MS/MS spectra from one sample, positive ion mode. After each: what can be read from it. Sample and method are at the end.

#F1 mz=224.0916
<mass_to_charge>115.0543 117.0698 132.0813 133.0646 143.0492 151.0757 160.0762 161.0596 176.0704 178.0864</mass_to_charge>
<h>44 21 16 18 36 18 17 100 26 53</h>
<ann>"C9H7+ (C2H7NO4 lost)" "C9H9+ (C2H5NO4 lost)" "C9H10N+ (C2H4O4 lost)" "C9H9O+ (C2H5NO3 lost)" "C10H7O+ (CH7NO3 lost)" "C9H11O2+ (C2H3NO2 lost)" "C10H10NO+ (CH2O2 + H2O lost)" "C10H9O2+ (CH5NO2 lost)" "C10H10NO2+ (CH4O2 lost)" "C10H12NO2+ (CH2O2 lost)"</ann>
Identity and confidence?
C11H14NO4+; most likely C11H13NO4 as [M+H]+. No structure assigned. tR 0.3 min.
Ranked candidates for C11H13NO4 [M+H]+: CC1(C(=O)O)NCCc2cc(O)c(O)cc21, p=0.33; CC1NC(C(=O)O)Cc2cc(O)c(O)cc21, p=0.17; something else, p=0.50

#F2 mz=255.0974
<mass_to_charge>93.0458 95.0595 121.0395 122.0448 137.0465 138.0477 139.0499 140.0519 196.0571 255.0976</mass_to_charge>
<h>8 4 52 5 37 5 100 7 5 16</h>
<ann>"" "C5H7N2+ (C6H8O5 lost)" "C6H5N2O+ (C5H10O4 lost)" "" "C7H7NO2+•" "" "C6H7N2O2+ (C5H8O3 lost)" "" "" ""</ann>
Identity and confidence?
Composition C11H15N2O5+; not identified further. tR 0.3 min.

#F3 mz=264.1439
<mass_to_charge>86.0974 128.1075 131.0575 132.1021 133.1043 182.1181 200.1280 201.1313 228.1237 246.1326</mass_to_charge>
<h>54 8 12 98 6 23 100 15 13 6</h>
<ann>"C5H12N+ (C6H10O6 lost)" "C7H14NO+ (C4H8O5 lost)" "" "C6H14NO2+ (C5H8O4 lost)" "" "C10H16NO2+ (CH6O4 lost)" "C10H18NO3+ (CH2O2 + H2O lost)" "" "C11H18NO4+ (2 H2O lost)" ""</ann>
Best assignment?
C11H22NO6+; most likely C11H21NO6 as [M+H]+. No structure assigned. Class: Carboxylic acids and derivatives. tR 0.4 min.
Ranked candidates for C11H21NO6 [M+H]+: CC(C)CC(NCC(=O)C(O)C(O)CO)C(=O)O, p=0.19; CC(C)CC(NCC1(O)OCC(O)C1O)C(=O)O (in silico), p=0.16; something else, p=0.65

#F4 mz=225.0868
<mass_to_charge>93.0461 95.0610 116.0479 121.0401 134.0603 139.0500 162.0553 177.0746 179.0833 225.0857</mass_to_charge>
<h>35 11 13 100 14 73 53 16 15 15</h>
<ann>"" "C5H7N2+ (C5H6O4 lost)" "" "C6H5N2O+ (C4H8O3 lost)" "C8H8NO+ (C2H5NO3 lost)" "C6H7N2O2+ (C4H6O2 lost)" "C9H8NO2+ (CH5NO2 lost)" "" "" "C10H13N2O4+ precursor"</ann>
Annotation?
C10H13N2O4+; most likely C10H12N2O4 as [M+H]+. No structure assigned. tR 0.4 min.
Ranked candidates for C10H12N2O4 [M+H]+: O=C(O)CCCOC(=O)C=Cc1c[nH]cn1 (in silico), p=0.12; something else, p=0.88

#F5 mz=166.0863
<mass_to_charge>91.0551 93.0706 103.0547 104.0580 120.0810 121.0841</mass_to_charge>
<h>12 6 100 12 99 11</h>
<ann>"C7H7+ benzyl/tropylium" "C7H9+ (piece *Cc1ccccc1)" "C8H7+ (CH5NO2 lost)" "" "C8H10N+ phenylalanine immonium" ""</ann>
Annotation?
[M+H]+ of Phenylalanine (C9H11NO2); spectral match. NC(Cc1ccccc1)C(=O)O. Belongs to Organic acids and derivatives > Carboxylic acids and derivatives. tR 0.4 min.

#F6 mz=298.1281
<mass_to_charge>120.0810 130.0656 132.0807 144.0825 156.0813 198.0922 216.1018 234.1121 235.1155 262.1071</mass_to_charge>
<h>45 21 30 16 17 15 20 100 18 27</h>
<ann>"C8H10N+ (C6H10O6 lost)" "C9H8N+ (C5H12O6 lost)" "C9H10N+ (C5H10O6 lost)" "" "C11H10N+ (C3H10O6 lost)" "C13H12NO+ (CH8O5 lost)" "C13H14NO2+ (CH6O4 lost)" "C13H16NO3+ (CH2O2 + H2O lost)" "" "C14H16NO4+ (2 H2O lost)"</ann>
What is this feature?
C14H20NO6+; most likely C14H19NO6 as [M+H]+. No structure assigned. Class: Carboxylic acids and derivatives. tR 0.5 min.
Ranked candidates for C14H19NO6 [M+H]+: O=C(O)C(Cc1ccccc1)NCC1(O)OCC(O)C1O, p=0.28; O=CC(NC(Cc1ccccc1)C(=O)O)C(O)C(O)CO (in silico), p=0.05; O=C(O)C(Cc1ccccc1)N=CC(O)C(O)C(O)CO (in silico), p=0.03; something else, p=0.64

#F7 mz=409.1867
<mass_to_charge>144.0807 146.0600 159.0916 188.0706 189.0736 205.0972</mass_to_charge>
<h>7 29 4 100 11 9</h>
<ann>"C10H10N+" "C9H8NO+" "C10H11N2+" "C11H10NO2+" "" "C11H13N2O2+"</ann>
What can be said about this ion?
Composition C22H25N4O4+; not identified further. Class: Indoles and derivatives. tR 0.8 min.
Ranked candidates for C11H12N2O2 [2M+H]+: Tryptophan, NC(Cc1c[nH]c2ccccc12)C(=O)O, p=0.30; something else, p=0.70

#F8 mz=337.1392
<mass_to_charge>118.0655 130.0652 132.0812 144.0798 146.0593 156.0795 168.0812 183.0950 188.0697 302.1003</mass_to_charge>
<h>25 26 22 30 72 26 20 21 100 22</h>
<ann>"C8H8N+" "C9H8N+" "C9H10N+" "" "C9H8NO+ (C7H13NO5 lost)" "" "C12H10N+ (C4H11NO6 lost)" "" "C11H10NO2+ (C5H11NO4 lost)" ""</ann>
Best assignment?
C16H21N2O6+; most likely C16H20N2O6 as [M+H]+. No structure assigned. tR 0.9 min.
Ranked candidates for C16H20N2O6 [M+H]+: NC(Cc1cn(C2OCC(O)C(O)C2O)c2ccccc12)C(=O)O, p=0.11; NC(Cc1cn(C2OC(CO)C(O)C2O)c2ccccc12)C(=O)O (in silico), p=0.09; O=C(O)C1Cc2c([nH]c3ccccc23)C(C(O)C(O)C(O)CO)N1, p=0.08; NC(Cc1c(C2OCC(O)C(O)C2O)[nH]c2ccccc12)C(=O)O, p=0.07; something else, p=0.65

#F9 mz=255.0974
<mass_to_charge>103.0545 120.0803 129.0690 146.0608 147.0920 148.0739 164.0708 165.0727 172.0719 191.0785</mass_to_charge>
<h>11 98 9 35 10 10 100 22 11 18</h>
<ann>"C8H7+ (C3H8N2O5 lost)" "C8H10N+ (C3H5NO5 lost)" "C10H9+ (CH6N2O5 lost)" "C9H8NO+ (C2H7NO4 lost)" "C9H11N2+ (C2H4O5 lost)" "" "C9H10NO2+ (C2H5NO3 lost)" "" "" ""</ann>
Identity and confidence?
Composition C11H15N2O5+; not identified further. tR 0.9 min.

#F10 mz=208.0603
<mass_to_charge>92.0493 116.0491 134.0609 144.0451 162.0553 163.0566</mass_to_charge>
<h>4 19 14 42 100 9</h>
<ann>"C6H6N+ (C4H4O4 lost)" "C8H6N+ (C2H4O4 lost)" "C8H8NO+ (C2H2O3 lost)" "C9H6NO+ (CH2O2 + H2O lost)" "C9H8NO2+ (CH2O2 lost)" ""</ann>
Annotation?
C10H10NO4+; most likely C10H9NO4 as [M+H]+. No structure assigned. Class: Indoles and derivatives. tR 1.3 min.
Ranked candidates for C10H9NO4 [M+H]+: 2-(7-hydroxy-2-oxo-1,3-dihydroindol-3-yl)acetic acid, O=C(O)CC1C(=O)Nc2c(O)cccc21, p=0.14; 2-(6-hydroxy-2-oxo-1,3-dihydroindol-3-yl)acetic acid, O=C(O)CC1C(=O)Nc2cc(O)ccc21, p=0.05; 2-(5-hydroxy-2-oxo-1,3-dihydroindol-3-yl)acetic acid, O=C(O)CC1C(=O)Nc2ccc(O)cc21 (in silico), p=0.03; something else, p=0.78

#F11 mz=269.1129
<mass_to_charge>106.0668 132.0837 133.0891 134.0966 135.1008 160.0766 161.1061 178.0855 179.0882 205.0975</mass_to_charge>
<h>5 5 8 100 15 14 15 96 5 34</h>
<ann>"" "" "" "C9H12N+ (C3H5NO5 lost)" "" "C10H10NO+ (C2H7NO4 lost)" "" "C10H12NO2+ (C2H5NO3 lost)" "" "C11H13N2O2+ (CH2O2 + H2O lost)"</ann>
Best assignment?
C12H17N2O5+; most likely C12H16N2O5 as [M+H]+. No structure assigned. Class: Carboxylic acids and derivatives. tR 1.7 min.
Ranked candidates for C12H16N2O5 [M+H]+: NC(CCCCn1c(C=O)ccc1C(=O)O)C(=O)O (in silico), p=0.19; something else, p=0.81

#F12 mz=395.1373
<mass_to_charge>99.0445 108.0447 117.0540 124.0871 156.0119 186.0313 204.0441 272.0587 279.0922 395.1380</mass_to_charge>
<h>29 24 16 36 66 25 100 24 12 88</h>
<ann>"C5H7O2+" "C6H6NO+" "C5H9O3+" "C6H10N3+" "C6H6NO2S+" "" "" "C11H14NO5S+ (C6H9N3 lost)" "C14H17NO3S+•" "C17H23N4O5S+ precursor"</ann>
Identity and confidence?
C17H23N4O5S+; most likely C17H22N4O5S as [M+H]+. No structure assigned. Class: Benzene and substituted derivatives. tR 2.7 min.
Ranked candidates for C17H22N4O5S [M+H]+: Cc1cc(C)nc(NS(=O)(=O)c2ccc(NC3CC(O)C(CO)O3)cc2)n1 (in silico), p=0.17; something else, p=0.83

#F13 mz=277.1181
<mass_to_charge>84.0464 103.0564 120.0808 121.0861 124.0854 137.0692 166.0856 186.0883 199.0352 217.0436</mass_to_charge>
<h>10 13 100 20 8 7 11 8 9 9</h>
<ann>"" "" "C8H10N+ (C6H7NO4 lost)" "" "" "" "C9H12NO2+ (C5H5NO2 lost)" "" "" ""</ann>
Identity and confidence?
Composition C14H17N2O4+; not identified further. Class: Carboxylic acids and derivatives. tR 2.8 min.
Ranked candidates: Glutamylphenylalanine, NC(CCC(=O)NC(Cc1ccccc1)C(=O)O)C(=O)O as [M+H-H2O]+, p=0.28; CC1OC(=O)C(Cc2ccccc2)NC(=O)CNC1=O as [M+H]+ (in silico), p=0.03; something else, p=0.69

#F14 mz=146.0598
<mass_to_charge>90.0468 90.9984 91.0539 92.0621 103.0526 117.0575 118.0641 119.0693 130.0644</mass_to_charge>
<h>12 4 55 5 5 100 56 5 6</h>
<ann>"C7H6+•" "" "C7H7+ (C2HNO lost)" "" "" "C8H7N+•" "C8H8N+ (CO lost)" "" ""</ann>
Annotation?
Composition C9H8NO+; not identified further. tR 3.1 min.

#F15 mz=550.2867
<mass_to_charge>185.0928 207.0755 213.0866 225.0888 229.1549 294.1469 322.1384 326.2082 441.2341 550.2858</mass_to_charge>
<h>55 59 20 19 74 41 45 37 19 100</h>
<ann>"C8H13N2O3+" "" "C9H13N2O4+" "C13H11N3O+•" "C11H21N2O3+" "" "" "C16H28N3O4+" "C20H33N4O7+ (C6H7NO lost)" "C26H40N5O8+ precursor"</ann>
What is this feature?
C26H40N5O8+; most likely C26H39N5O8 as [M+H]+. No structure assigned. tR 3.1 min.

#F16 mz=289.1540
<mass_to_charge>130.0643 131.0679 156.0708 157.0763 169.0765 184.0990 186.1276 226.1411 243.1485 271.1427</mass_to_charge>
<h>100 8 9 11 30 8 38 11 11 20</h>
<ann>"C9H8N+ (C7H13NO3 lost)" "" "" "C10H9N2+ (C6H12O3 lost)" "C11H9N2+ (C5H12O3 lost)" "" "C13H16N+ (C3H5NO3 lost)" "" "C15H19N2O+ (CH2O2 lost)" ""</ann>
What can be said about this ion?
C16H21N2O3+; most likely C16H20N2O3 as [M+H]+. No structure assigned. tR 3.4 min.

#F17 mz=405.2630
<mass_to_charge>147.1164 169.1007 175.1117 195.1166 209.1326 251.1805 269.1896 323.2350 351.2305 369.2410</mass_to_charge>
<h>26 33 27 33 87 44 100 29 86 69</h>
<ann>"C11H15+" "C13H13+" "C12H15O+" "C15H15+" "C16H17+ (C8H20O5 lost)" "" "C19H25O+ (C5H12O4 lost)" "" "C24H31O2+ (3 H2O lost)" "C24H33O3+ (2 H2O lost)"</ann>
What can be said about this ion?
Composition C24H37O5+; not identified further. Class: Steroids and steroid derivatives. tR 3.4 min.

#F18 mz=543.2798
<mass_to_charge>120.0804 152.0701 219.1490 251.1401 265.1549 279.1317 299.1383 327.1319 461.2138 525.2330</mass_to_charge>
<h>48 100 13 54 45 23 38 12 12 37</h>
<ann>"C8H10N+" "C8H10NO2+" "C13H19N2O+" "" "C14H21N2O3+" "" "C17H19N2O3+" "C15H21NO7+•" "C23H31N3O7+•" ""</ann>
Annotation?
C28H39N4O7+; most likely C28H38N4O7 as [M+H]+. No structure assigned. Class: Polypeptides. tR 3.9 min.

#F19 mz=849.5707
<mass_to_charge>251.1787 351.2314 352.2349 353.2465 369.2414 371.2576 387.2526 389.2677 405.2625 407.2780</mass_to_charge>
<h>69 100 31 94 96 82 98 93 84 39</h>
<ann>"C19H23+" "C24H31O2+" "" "C24H33O2+" "C24H33O3+" "C24H35O3+" "C24H35O4+" "C24H37O4+" "C24H37O5+" "C24H39O5+"</ann>
Identity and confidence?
Composition C48H81O12+; not identified further. Class: Steroids and steroid derivatives. tR 4.2 min.

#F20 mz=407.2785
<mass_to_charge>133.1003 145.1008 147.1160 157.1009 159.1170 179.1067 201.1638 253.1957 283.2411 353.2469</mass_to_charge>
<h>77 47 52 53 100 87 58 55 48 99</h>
<ann>"C10H13+" "C11H13+" "C11H15+" "C12H13+" "C12H15+" "C11H15O2+" "C15H21+" "" "C21H31+ (C3H8O5 lost)" "C24H33O2+ (3 H2O lost)"</ann>
Identity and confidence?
Composition C24H39O5+; not identified further. Class: Steroids and steroid derivatives. May be an in-source fragment. Co-elutes with F19, which gives this ion as a fragment: possibly formed in the source. tR 4.2 min.

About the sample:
Species: Mus musculus
Acquired on: impact
Method: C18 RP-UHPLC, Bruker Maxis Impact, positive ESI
Extract: methanol-water (1:1)
Health: healthy
Material: caecum tissue
Data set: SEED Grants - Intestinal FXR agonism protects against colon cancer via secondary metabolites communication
